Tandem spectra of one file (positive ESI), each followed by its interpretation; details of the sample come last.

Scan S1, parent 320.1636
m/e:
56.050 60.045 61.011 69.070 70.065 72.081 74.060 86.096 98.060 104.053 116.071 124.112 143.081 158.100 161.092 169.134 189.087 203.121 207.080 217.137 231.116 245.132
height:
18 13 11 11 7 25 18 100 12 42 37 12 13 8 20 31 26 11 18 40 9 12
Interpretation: C13H26N3O4S+; most likely C13H25N3O4S as [M+H]+. No structure assigned. RT 2.8 min.
Assigned peaks: 245.132: C11H21N2O2S+; 231.116: C10H19N2O2S+; 217.137: C10H21N2OS+; 207.080: C7H15N2O3S+; 203.121: C9H19N2OS+; 189.087: C7H13N2O4+; 169.134: C9H17N2O+; 161.092: C6H13N2O3+; 158.100: C8H16NS+; 143.081: C6H11N2O2+; 124.112: C8H14N+; 116.071: C5H10NO2+; 104.053: C4H10NS+; 98.060: C5H8NO+; 86.096: C5H12N+; 74.060: C3H8NO+; 72.081: C4H10N+; 70.065: C4H8N+; 69.070: C5H9+; 61.011: C2H5S+; 60.045: C2H6NO+; 56.050: C3H6N+

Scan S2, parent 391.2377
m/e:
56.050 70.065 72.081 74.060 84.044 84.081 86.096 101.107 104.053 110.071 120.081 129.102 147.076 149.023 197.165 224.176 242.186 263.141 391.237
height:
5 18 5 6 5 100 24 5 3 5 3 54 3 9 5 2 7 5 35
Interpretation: C17H35N4O4S+; most likely C17H34N4O4S as [M+H]+. No structure assigned. Likely class: Polypeptides. RT 3.1 min.
Assigned peaks: 391.237: C17H35N4O4S+ precursor; 263.141: C11H23N2O3S+; 242.186: C12H24N3O2+; 197.165: C11H21N2O+; 149.023: C8H5O3+; 129.102: C6H13N2O+; 110.071: C5H8N3+; 101.107: C5H13N2+; 86.096: C5H12N+; 84.081: C5H10N+; 84.044: C4H6NO+; 74.060: C3H8NO+; 72.081: C4H10N+; 70.065: C4H8N+; 56.050: C3H6N+

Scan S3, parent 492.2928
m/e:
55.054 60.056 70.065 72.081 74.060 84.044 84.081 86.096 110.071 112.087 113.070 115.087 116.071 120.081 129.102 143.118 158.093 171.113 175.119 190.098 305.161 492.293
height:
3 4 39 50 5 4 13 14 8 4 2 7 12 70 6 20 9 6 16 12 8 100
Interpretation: C23H38N7O5+; most likely C23H37N7O5 as [M+H]+. No structure assigned. RT 3.2 min.
Assigned peaks: 492.293: C23H38N7O5+ precursor; 305.161: C15H21N4O3+; 190.098: C10H12N3O+; 175.119: C6H15N4O2+; 171.113: C8H15N2O2+; 158.093: C6H12N3O2+; 143.118: C7H15N2O+; 129.102: C6H13N2O+; 120.081: C8H10N+; 116.071: C5H10NO2+; 115.087: C5H11N2O+; 112.087: C5H10N3+; 110.071: C5H8N3+; 86.096: C5H12N+; 84.081: C5H10N+; 84.044: C4H6NO+; 74.060: C3H8NO+; 72.081: C4H10N+; 70.065: C4H8N+
Structure candidates for C23H37N7O5 [M+H]+, most likely first: CC(N)C(=O)NC(C(=O)NC(Cc1ccccc1)C(=O)NC(CCCNC(=N)N)C(=O)O)C(C)C (in silico): 0.10; something else: 0.90

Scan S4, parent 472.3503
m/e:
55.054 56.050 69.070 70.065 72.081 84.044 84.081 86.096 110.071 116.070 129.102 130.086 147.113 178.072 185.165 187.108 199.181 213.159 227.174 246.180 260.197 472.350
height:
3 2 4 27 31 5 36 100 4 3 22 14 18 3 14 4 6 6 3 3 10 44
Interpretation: C23H46N5O5+; most likely C23H45N5O5 as [M+H]+. No structure assigned. RT 3.3 min.
Assigned peaks: 472.350: C23H46N5O5+ precursor; 260.197: C12H26N3O3+; 213.159: C11H21N2O2+; 199.181: C11H23N2O+; 185.165: C10H21N2O+; 147.113: C6H15N2O2+; 130.086: C6H12NO2+; 129.102: C6H13N2O+; 110.071: C5H8N3+; 86.096: C5H12N+; 84.081: C5H10N+; 84.044: C4H6NO+; 72.081: C4H10N+; 70.065: C4H8N+; 69.070: C5H9+

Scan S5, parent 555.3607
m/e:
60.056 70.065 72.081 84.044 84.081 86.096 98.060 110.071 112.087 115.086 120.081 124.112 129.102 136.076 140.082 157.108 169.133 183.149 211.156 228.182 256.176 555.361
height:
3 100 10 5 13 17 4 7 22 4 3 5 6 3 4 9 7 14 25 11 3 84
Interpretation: Best ion formula, uncertain: C25H47N8O6+. RT 3.5 min.
Assigned peaks: 555.361: C25H47N8O6+ precursor; 228.182: C10H22N5O+; 211.156: C10H19N4O+; 183.149: C10H19N2O+; 169.133: C9H17N2O+; 157.108: C6H13N4O+; 140.082: C6H10N3O+; 129.102: C6H13N2O+; 124.112: C8H14N+; 115.086: C5H11N2O+; 112.087: C5H10N3+; 110.071: C5H8N3+; 86.096: C5H12N+; 84.081: C5H10N+; 84.044: C4H6NO+; 72.081: C4H10N+; 70.065: C4H8N+

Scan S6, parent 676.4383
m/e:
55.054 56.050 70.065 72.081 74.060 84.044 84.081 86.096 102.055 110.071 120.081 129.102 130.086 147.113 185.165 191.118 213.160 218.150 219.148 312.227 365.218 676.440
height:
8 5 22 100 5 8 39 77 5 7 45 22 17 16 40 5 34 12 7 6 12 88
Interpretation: C34H58N7O7+; most likely C34H57N7O7 as [M+H]+. No structure assigned. RT 4.0 min.
Assigned peaks: 676.440: C34H58N7O7+ precursor; 365.218: C18H29N4O4+; 219.148: C13H19N2O+; 218.150: C9H20N3O3+; 213.160: C11H21N2O2+; 191.118: C11H15N2O+; 185.165: C10H21N2O+; 147.113: C6H15N2O2+; 130.086: C6H12NO2+; 129.102: C6H13N2O+; 120.081: C8H10N+; 110.071: C5H8N3+; 102.055: C4H8NO2+; 86.096: C5H12N+; 84.081: C5H10N+; 84.044: C4H6NO+; 74.060: C3H8NO+; 72.081: C4H10N+; 70.065: C4H8N+; 56.050: C3H6N+; 55.054: C4H7+

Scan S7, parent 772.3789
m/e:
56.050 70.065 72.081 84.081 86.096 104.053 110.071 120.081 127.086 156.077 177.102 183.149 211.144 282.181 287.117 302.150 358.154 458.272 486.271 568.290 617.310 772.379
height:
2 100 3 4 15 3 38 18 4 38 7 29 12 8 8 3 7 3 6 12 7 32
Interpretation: C36H54N9O8S+; most likely C36H53N9O8S as [M+H]+. No structure assigned. RT 4.1 min.
Assigned peaks: 772.379: C36H54N9O8S+ precursor; 617.310: C30H45N6O6S+; 282.181: C14H24N3O3+; 183.149: C10H19N2O+; 177.102: C10H13N2O+; 156.077: C6H10N3O2+; 120.081: C8H10N+; 110.071: C5H8N3+; 86.096: C5H12N+; 70.065: C4H8N+

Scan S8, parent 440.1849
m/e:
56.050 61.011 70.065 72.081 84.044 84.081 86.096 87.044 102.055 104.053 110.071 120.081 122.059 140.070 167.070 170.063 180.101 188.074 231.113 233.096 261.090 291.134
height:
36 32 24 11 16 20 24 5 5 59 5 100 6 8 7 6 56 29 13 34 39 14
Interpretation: C20H30N3O6S+; most likely C20H29N3O6S as [M+H]+. No structure assigned. RT 4.5 min.
Assigned peaks: 291.134: C15H19N2O4+; 261.090: C10H17N2O4S+; 231.113: C13H15N2O2+; 188.074: C8H14NO2S+; 180.101: C10H14NO2+; 170.063: C8H12NOS+; 167.070: C9H11O3+; 140.070: C7H10NO2+; 122.059: C7H8NO+; 120.081: C8H10N+; 110.071: C5H8N3+; 104.053: C4H10NS+; 102.055: C4H8NO2+; 87.044: C4H7O2+; 86.096: C5H12N+; 84.081: C5H10N+; 84.044: C4H6NO+; 72.081: C4H10N+; 70.065: C4H8N+; 61.011: C2H5S+; 56.050: C3H6N+
Structure candidates for C20H29N3O6S [M+H]+, most likely first: COC(=O)C(Cc1ccccc1)NC(=O)C(CCC(=O)O)NC(=O)C(N)CCSC (in silico): 0.23; something else: 0.77

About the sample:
Sample origin: Mus musculus
Acquired on: Q Exactive
Run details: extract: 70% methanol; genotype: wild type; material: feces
Data set: BAAT knockout mouse metabolome
Tags: Mouse, bile acid, BAAT
Accession: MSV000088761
